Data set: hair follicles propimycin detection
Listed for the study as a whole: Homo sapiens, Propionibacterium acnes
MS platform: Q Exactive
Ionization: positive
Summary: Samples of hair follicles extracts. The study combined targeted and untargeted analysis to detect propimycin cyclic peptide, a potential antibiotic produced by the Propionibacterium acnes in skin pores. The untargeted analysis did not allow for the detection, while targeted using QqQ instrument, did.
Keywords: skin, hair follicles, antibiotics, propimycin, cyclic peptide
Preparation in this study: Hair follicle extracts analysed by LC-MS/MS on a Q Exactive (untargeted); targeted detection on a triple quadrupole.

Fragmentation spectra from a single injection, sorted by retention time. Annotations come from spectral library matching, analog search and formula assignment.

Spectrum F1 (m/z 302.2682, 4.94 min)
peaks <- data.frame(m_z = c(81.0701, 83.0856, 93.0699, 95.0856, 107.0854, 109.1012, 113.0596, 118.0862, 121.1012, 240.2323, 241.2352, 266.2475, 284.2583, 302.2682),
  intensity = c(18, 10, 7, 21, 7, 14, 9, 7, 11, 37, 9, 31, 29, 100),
  ann = c("C6H9+", "C6H11+", "C7H9+", "C7H11+", "C8H11+", "C8H13+", "C6H9O2+", "C5H12NO2+", NA, "C15H30NO+ (loss of C2H6O2)", NA, "C17H32NO+ (loss of 2 H2O)", "C17H34NO2+ (loss of H2O)", "precursor"))
The ion is C17H36NO3+.

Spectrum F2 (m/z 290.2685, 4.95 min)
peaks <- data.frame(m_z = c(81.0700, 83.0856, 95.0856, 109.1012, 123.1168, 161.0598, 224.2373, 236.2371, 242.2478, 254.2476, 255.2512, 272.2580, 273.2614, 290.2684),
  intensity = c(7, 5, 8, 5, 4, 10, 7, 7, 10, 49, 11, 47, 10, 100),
  ann = c("C6H9+", "C6H11+", "C7H11+", "C8H13+", NA, NA, "C15H30N+ (loss of CH6O3)", "C16H30N+ (loss of 3 H2O)", "C15H32NO+ (loss of CH4O2)", "C16H32NO+ (loss of 2 H2O)", NA, "C16H34NO2+ (loss of H2O)", NA, "precursor"))
The ion is C16H36NO3+.

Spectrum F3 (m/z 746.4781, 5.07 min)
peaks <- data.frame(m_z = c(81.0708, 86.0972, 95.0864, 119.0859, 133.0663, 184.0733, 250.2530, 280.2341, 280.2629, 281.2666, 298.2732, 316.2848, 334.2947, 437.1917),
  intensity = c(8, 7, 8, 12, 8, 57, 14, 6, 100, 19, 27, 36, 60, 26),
  ann = c("C6H9+", "C5H12N+", "C7H11+", "C9H11+", NA, "C5H15NO4P+", "C17H32N+", NA, "C18H34NO+", NA, "C18H36NO2+", "C18H38NO3+", "C18H40NO4+", NA))
Level 3: PC 34:8 | C42H68NO8P | [M+H]+. Only the total of carbons and double bonds is known.

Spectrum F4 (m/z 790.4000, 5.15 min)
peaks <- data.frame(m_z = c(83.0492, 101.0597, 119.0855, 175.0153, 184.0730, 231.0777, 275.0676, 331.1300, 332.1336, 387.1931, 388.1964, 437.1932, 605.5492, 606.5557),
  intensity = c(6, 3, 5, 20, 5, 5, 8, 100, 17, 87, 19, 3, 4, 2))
No annotation.

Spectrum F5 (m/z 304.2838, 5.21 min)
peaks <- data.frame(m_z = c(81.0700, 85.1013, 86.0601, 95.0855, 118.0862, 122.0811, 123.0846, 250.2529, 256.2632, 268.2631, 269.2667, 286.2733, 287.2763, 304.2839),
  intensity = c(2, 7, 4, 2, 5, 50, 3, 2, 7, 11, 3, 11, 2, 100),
  ann = c(NA, "C6H13+", "C4H8NO+", NA, "C5H12NO2+", "C4H12NO3+", NA, "C17H32N+ (loss of 3 H2O)", "C16H34NO+ (loss of CH4O2)", "C17H34NO+ (loss of 2 H2O)", NA, "C17H36NO2+ (loss of H2O)", NA, "precursor"))
The ion is C17H38NO3+.

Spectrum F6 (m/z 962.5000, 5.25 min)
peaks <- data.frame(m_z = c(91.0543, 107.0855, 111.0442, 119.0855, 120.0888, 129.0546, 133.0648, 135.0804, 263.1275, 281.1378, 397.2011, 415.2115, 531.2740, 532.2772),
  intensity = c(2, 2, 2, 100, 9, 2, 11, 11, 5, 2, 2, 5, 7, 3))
No confident match or formula.

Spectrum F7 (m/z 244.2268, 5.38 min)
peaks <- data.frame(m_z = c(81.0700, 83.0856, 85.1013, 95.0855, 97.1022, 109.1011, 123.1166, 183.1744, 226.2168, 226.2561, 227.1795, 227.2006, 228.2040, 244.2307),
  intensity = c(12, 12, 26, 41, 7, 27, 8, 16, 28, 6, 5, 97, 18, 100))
Not annotated.

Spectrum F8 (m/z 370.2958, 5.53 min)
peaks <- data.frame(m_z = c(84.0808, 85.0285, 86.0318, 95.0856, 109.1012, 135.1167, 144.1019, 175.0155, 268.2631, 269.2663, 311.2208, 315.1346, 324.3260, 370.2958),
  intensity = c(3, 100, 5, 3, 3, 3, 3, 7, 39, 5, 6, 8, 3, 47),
  ann = c(NA, "C4H5O2+", NA, NA, NA, NA, NA, NA, "C17H34NO+", NA, "C18H31O4+ (loss of C3H9N)", NA, NA, "precursor"))
acylcarnitine; CAR 14:1; C21H39NO4; [M+H]+.

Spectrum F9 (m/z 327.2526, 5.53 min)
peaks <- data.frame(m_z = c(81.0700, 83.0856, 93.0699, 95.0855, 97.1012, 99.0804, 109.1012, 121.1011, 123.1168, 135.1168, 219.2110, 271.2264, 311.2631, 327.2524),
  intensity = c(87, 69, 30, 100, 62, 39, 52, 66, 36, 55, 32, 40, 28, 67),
  ann = c("C6H9+", "C6H11+", "C7H9+", "C7H11+", "C7H13+", "C6H11O+", "C8H13+", NA, NA, NA, "C16H27+", "C16H31O3+ (loss of C3H4O)", NA, "precursor"))
The ion is C19H35O4+.

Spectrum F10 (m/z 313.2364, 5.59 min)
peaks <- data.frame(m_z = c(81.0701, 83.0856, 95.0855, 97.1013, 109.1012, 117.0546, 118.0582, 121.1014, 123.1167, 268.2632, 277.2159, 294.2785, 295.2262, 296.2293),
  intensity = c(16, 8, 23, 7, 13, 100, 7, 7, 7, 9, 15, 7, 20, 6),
  ann = c("C6H9+", "C6H11+", "C7H11+", "C7H13+", "C8H13+", "C5H9O3+", NA, NA, NA, NA, "C18H29O2+ (loss of 2 H2O)", NA, "C18H31O3+ (loss of H2O)", NA))
The ion is C18H33O4+.

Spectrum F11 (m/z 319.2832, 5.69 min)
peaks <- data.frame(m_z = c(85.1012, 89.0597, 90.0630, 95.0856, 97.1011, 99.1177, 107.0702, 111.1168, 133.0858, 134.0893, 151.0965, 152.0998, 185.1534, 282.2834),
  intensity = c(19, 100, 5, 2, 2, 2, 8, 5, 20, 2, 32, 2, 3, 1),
  ann = c("C6H13+", NA, NA, NA, "C7H13+", "C7H15+", "C4H11O3+", "C8H15+", NA, NA, "C6H15O4+", NA, NA, NA))
Tentative: Triethylene Glycol Monododecyl Ether (C18H38O4, [M+H]+), CCCCCCCCCCCCOCCOCCOCCO, or a close isomer. Chain isomers are possible.

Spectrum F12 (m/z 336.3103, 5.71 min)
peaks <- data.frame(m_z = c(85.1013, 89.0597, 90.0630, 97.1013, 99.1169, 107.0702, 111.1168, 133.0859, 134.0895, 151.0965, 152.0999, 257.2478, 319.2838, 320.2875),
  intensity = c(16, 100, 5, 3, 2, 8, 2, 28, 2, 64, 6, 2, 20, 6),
  ann = c("C6H13+", NA, NA, NA, NA, "C4H11O3+", NA, NA, NA, "C6H15O4+", NA, NA, "C18H39O4+ (loss of NH3)", NA))
[M+NH4]+ of C18H38O4: Triethylene Glycol Monododecyl Ether, CCCCCCCCCCCCOCCOCCOCCO, or an isomer much like it.
Chance of each structure for C18H38O4 [M+NH4]+: Triethylene Glycol Monododecyl Ether, CCCCCCCCCCCCOCCOCCOCCO (0.36); 2-[2-[2-(10-methylundecoxy)ethoxy]ethoxy]ethanol, CC(C)CCCCCCCCCOCCOCCOCCO (0.06); 2-[2-[2-(3-methylundecoxy)ethoxy]ethoxy]ethanol, CCCCCCCCC(C)CCOCCOCCOCCO (0.05); 2-[2-[2-(9-methylundecoxy)ethoxy]ethoxy]ethanol, CCC(C)CCCCCCCCOCCOCCOCCO (0.04); 2-[2-[2-(5-methylundecoxy)ethoxy]ethoxy]ethanol, CCCCCCC(C)CCCCOCCOCCOCCO (0.03); other (0.46)

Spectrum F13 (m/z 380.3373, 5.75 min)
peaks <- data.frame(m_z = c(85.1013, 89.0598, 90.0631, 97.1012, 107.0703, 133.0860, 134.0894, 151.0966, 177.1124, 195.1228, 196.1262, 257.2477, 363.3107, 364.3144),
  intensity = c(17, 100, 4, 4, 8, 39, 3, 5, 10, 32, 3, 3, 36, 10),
  ann = c("C6H13+", NA, NA, NA, "C4H11O3+", NA, NA, "C6H15O4+", NA, "C8H19O5+", NA, NA, "C20H43O5+ (loss of NH3)", NA))
[M+NH4]+ of C20H42O5: 3,6,9,12-Tetraoxatetracosan-1-ol, CCCCCCCCCCCCOCCOCCOCCOCCO, or an isomer much like it.
Chance of each structure for C20H42O5 [M+NH4]+: 3,6,9,12-Tetraoxatetracosan-1-ol, CCCCCCCCCCCCOCCOCCOCCOCCO (0.41); 2-[2-[2-[2-(3-methylundecoxy)ethoxy]ethoxy]ethoxy]ethanol, CCCCCCCCC(C)CCOCCOCCOCCOCCO (0.06); other (0.53)

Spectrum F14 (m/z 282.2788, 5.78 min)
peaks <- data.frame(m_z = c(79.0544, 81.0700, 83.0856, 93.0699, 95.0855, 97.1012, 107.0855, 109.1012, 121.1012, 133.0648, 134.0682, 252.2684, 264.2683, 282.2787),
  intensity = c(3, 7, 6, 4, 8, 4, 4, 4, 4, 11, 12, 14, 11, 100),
  ann = c("C6H7+", "C6H9+", "C6H11+", "C7H9+", "C7H11+", "C7H13+", "C8H11+", "C8H13+", NA, NA, NA, "C17H34N+ (loss of CH2O)", "C18H34N+ (loss of H2O)", "precursor"))
Ion formula probably C18H36NO+.

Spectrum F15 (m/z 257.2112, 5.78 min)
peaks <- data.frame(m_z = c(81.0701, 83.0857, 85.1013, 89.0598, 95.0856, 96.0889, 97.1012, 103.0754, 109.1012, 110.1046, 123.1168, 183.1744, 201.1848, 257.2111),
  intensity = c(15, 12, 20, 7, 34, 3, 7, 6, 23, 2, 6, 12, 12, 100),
  ann = c("C6H9+", "C6H11+", "C6H13+", NA, "C7H11+", NA, "C7H13+", "C5H11O2+", "C8H13+", NA, NA, "C12H23O+ (loss of C3H6O2)", "C12H25O2+ (loss of C3H4O)", "precursor"))
The ion is C15H29O3+.

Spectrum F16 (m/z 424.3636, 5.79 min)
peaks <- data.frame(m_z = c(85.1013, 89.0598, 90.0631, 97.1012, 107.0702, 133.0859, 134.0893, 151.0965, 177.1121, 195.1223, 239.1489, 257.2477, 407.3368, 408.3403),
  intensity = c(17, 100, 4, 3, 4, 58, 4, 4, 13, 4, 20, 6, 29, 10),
  ann = c("C6H13+", NA, NA, NA, NA, NA, NA, "C6H15O4+", NA, NA, "C10H23O6+", NA, "C22H47O6+ (loss of NH3)", NA))
[M+NH4]+ of C22H46O6: Laureth-5, CCCCCCCCCCCCOCCOCCOCCOCCOCCO, or an isomer much like it.
Chance of each structure for C22H46O6 [M+NH4]+: Laureth-5, CCCCCCCCCCCCOCCOCCOCCOCCOCCO (0.41); other (0.59)

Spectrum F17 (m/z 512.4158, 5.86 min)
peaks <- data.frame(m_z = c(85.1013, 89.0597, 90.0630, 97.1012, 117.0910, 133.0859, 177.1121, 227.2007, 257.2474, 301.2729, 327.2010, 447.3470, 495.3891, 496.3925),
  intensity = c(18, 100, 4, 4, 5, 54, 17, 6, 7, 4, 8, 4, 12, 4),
  ann = c("C6H13+", "C4H9O2+", NA, "C7H13+", "C6H13O2+", "C6H13O3+", "C8H17O4+", NA, "C16H33O2+", NA, "C14H31O8+", NA, "C26H55O8+ (loss of NH3)", NA))
Level 3: related to the [M+NH4]+ ion of Polidocanol, CCCCCCCCCCCCOCCOCCOCCOCCOCCOCCOCCOCCOCCO, with -C4H8O2 (-88.0524 Da). That gives C26H54O8 ([M+NH4]+). The scaffold is a hypothesis.

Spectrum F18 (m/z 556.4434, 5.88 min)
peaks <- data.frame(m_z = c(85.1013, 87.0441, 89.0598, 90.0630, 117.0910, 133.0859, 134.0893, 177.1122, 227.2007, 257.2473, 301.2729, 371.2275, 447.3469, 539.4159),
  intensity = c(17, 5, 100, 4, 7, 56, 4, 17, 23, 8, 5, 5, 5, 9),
  ann = c("C6H13+", "C4H7O2+", "C4H9O2+", NA, "C6H13O2+", "C6H13O3+", NA, "C8H17O4+", "C14H27O2+", "C16H33O2+", "C18H37O3+", "C16H35O9+", NA, "C28H59O9+ (loss of NH3)"))
The ion is C28H62NO9+.

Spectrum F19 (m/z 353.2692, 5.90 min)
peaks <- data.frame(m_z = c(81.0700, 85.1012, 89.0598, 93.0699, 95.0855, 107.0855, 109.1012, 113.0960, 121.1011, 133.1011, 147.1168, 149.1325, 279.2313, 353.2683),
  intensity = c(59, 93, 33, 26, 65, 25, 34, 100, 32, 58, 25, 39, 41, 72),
  ann = c("C6H9+", "C6H13+", NA, "C7H9+", "C7H11+", "C8H11+", "C8H13+", "C7H13O+", NA, "C10H13+", "C11H15+", "C11H17+", "C18H31O2+ (loss of C3H6O2)", "precursor"))
Ion C21H37O4+, likely [M+H]+ of C21H36O4; structure open.

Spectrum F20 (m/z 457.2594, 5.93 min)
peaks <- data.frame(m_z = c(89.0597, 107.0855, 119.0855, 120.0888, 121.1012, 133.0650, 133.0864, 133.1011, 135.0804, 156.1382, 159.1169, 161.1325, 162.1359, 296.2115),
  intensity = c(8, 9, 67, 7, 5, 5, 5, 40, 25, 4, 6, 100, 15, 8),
  ann = c(NA, "C8H11+", "C9H11+", NA, NA, "C9H9O+", NA, "C10H13+", "C9H11O+", NA, "C12H15+", "C12H17+", NA, NA))
Formula only (level 4): ion C27H37O6+; adduct uncertain.

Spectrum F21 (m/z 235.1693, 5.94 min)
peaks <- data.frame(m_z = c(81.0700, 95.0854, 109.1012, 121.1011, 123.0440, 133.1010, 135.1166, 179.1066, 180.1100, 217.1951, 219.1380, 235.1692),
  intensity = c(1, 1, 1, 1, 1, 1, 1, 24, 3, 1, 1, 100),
  ann = c(NA, "C7H11+", NA, NA, "C7H7O2+", NA, NA, "C11H15O2+ (piece *c1cc(C=O)cc(C(C)(C)C)c1O)", NA, NA, NA, "precursor"))
C15H22O2, seen as [M+H]+; assigned to 3,5-Ditert-butyl-4-hydroxybenzaldehyde, CC(C)(C)c1cc(C=O)cc(C(C)(C)C)c1O.
Chance of each structure for C15H22O2 [M+H]+: 3,5-Ditert-butyl-4-hydroxybenzaldehyde, CC(C)(C)c1cc(C=O)cc(C(C)(C)C)c1O (0.90); 3,5-Di-tert-butylsalicylaldehyde, CC(C)(C)c1cc(C=O)c(O)c(C(C)(C)C)c1 (0.05); other (0.05)

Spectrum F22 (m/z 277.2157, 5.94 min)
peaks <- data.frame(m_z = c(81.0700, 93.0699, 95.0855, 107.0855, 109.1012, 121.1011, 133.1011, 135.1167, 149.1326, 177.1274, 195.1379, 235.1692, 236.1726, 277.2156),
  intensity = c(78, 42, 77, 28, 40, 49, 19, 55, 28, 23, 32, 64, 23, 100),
  ann = c("C6H9+", "C7H9+", "C7H11+", "C8H11+", "C8H13+", NA, "C10H13+", NA, "C11H17+", "C12H17O+", "C12H19O2+ (loss of C6H10)", "C15H23O2+ (loss of C3H6)", NA, "precursor"))
The ion is C18H29O2+.

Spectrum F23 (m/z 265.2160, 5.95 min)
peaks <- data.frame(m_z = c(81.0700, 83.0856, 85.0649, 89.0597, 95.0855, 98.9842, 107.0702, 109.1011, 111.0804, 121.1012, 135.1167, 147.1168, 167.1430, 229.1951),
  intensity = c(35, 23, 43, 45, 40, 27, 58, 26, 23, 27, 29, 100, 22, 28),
  ann = c("C6H9+", "C6H11+", "C5H9O+", NA, "C7H11+", NA, NA, "C8H13+", "C7H11O+", NA, NA, "C11H15+", "C11H19O+ (loss of C6H10O)", "C17H25+ (loss of 2 H2O)"))
The ion is C17H29O2+.

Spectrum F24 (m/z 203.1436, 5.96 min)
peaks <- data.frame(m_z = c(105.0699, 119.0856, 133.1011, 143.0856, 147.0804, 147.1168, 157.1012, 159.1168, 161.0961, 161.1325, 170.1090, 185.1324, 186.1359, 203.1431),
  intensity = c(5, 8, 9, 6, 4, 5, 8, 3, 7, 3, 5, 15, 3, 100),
  ann = c("C8H9+ (loss of C6H10O)", "C9H11+ (loss of C5H8O)", "C10H13+ (loss of C4H6O)", "C11H11+ (loss of C3H8O)", "C10H11O+ (loss of C4H8)", "C11H15+ (loss of C3H4O)", "C12H13+ (loss of C2H6O)", "C12H15+ (loss of C2H4O)", "C11H13O+ (loss of C3H6)", "C12H17+ (loss of C2H2O)", "C13H14+•", "C14H17+ (loss of H2O)", NA, "precursor"))
The ion is C14H19O+.

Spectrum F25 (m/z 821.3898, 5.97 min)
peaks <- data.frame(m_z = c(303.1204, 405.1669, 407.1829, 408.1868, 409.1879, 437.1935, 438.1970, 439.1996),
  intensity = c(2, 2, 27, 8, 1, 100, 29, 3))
Not annotated.

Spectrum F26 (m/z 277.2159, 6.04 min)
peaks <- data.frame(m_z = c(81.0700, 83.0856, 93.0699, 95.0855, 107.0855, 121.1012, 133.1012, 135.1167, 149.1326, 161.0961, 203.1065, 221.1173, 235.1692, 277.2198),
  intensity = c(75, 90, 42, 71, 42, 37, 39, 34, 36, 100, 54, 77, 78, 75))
Unknown.

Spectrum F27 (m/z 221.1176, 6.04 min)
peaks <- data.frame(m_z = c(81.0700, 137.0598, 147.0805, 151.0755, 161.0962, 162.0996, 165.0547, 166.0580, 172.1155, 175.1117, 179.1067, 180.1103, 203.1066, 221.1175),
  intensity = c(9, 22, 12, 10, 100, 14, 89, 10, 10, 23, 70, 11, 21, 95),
  ann = c("C6H9+", "C8H9O2+ (loss of C5H8O)", "C10H11O+ (loss of C3H6O2)", "C9H11O2+ (loss of C4H6O)", "C11H13O+ (loss of C2H4O2)", NA, "C9H9O3+ (loss of C4H8)", NA, NA, "C12H15O+ (loss of CH2O2)", "C11H15O2+ (loss of C2H2O)", NA, "C13H15O2+ (loss of H2O)", "precursor"))
The ion is C13H17O3+.

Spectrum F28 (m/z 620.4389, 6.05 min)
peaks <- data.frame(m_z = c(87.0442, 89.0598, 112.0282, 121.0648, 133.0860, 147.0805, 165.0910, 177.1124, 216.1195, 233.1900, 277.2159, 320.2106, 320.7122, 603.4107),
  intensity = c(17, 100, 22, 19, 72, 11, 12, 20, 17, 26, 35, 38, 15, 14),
  ann = c("C4H7O2+", "C4H9O2+", NA, "C8H9O+", "C6H13O3+", "C10H11O+", "C10H13O2+", "C8H17O4+", NA, "C16H25O+", "C18H29O2+", NA, NA, "C32H59O10+ (loss of NH3)"))
Ion C32H62NO10+, likely [M+NH4]+ of C32H58O10; structure open.
Chance of each structure for C32H58O10 [M+NH4]+: Igepal CA, CC(C)(C)CC(C)(C)c1ccc(OCCOCCOCCOCCOCCOCCOCCOCCOCCO)cc1 (0.48); CCCCCCCCc1ccc(OCCOCCOCCOCCOCCOCCOCCOCCOCCO)cc1 (0.10); other (0.42)

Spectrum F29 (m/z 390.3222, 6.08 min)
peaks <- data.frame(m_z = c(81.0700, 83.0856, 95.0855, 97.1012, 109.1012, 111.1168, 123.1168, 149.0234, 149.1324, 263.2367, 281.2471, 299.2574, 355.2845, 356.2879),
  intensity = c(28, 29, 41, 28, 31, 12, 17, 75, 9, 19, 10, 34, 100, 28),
  ann = c("C6H9+", "C6H11+", "C7H11+", "C7H13+", "C8H13+", "C8H15+", NA, NA, "C11H17+", "C18H31O+", "C18H33O2+", "C18H35O3+ (loss of C3H9NO2)", "C21H39O4+ (loss of H2O + NH3)", NA))
Ion C21H44NO5+, likely [M+NH4]+ of C21H40O5; structure open.

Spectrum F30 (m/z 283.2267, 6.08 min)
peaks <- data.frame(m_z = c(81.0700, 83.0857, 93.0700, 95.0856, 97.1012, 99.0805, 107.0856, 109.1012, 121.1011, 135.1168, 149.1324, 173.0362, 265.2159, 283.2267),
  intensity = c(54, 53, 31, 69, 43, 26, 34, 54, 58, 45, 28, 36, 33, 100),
  ann = c("C6H9+", "C6H11+", "C7H9+", "C7H11+", "C7H13+", "C6H11O+", "C8H11+", "C8H13+", NA, NA, "C11H17+", NA, "C17H29O2+ (loss of H2O)", "precursor"))
The ion is C17H31O3+.

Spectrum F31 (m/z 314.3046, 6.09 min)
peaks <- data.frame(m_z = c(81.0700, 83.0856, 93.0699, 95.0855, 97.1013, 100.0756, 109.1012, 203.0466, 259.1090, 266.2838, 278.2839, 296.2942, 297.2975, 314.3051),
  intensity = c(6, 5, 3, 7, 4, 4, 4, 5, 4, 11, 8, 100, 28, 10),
  ann = c("C6H9+", "C6H11+", NA, "C7H11+", NA, NA, NA, NA, NA, "C18H36N+ (loss of CH4O2)", "C19H36N+ (loss of 2 H2O)", "C19H38NO+ (loss of H2O)", NA, "precursor"))
Ion C19H40NO2+, likely [M+H]+ of C19H39NO2; structure open.

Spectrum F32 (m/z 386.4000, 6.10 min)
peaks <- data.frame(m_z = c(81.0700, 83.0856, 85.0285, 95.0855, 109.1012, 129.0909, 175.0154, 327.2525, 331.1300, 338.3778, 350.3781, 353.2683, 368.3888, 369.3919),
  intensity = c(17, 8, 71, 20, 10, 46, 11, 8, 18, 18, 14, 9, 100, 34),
  ann = c("C6H9+", "C6H11+", NA, "C7H11+", "C8H13+", "C7H13O2+", NA, NA, NA, "C23H48N+ (loss of CH4O2)", "C24H48N+ (loss of 2 H2O)", NA, "C24H50NO+ (loss of H2O)", NA))
Ion C24H52NO2+, likely [M+H]+ of C24H51NO2; structure open.

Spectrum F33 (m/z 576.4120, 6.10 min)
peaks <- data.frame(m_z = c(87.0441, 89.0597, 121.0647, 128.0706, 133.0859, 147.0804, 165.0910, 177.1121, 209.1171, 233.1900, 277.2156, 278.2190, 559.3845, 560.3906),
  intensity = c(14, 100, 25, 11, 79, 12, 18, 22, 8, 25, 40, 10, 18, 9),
  ann = c("C4H7O2+", "C4H9O2+", "C8H9O+", NA, "C6H13O3+", "C10H11O+", "C10H13O2+", "C8H17O4+", "C12H17O3+", "C16H25O+", "C18H29O2+", NA, "C30H55O9+ (loss of NH3)", NA))
The ion is C30H58NO9+.
